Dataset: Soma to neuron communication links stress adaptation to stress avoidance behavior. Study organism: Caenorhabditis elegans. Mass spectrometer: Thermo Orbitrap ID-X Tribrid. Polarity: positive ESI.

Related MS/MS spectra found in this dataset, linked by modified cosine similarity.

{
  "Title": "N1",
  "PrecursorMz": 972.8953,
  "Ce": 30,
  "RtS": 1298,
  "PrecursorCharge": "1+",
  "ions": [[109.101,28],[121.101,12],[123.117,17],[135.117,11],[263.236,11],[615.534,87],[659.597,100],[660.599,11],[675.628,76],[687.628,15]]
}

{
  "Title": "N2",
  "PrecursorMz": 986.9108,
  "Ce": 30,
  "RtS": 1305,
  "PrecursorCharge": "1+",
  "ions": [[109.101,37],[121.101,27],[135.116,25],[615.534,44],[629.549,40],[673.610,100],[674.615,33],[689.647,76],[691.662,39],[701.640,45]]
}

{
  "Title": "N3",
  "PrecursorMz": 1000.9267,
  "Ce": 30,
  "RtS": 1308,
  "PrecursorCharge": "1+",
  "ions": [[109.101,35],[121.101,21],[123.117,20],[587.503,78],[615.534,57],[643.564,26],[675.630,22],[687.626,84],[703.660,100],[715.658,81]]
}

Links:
N3 - N1: 28.031 (+C2H4)
N2 - N1: 14.015 (+CH2)

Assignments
N1: triacylglycerol; TG 59:3; C62H114O6; [M+NH4]+.
N3: triacylglycerol; TG 61:3; C64H118O6; [M+NH4]+.
N2: triacylglycerol; TG 60:3; C63H116O6; [M+NH4]+.
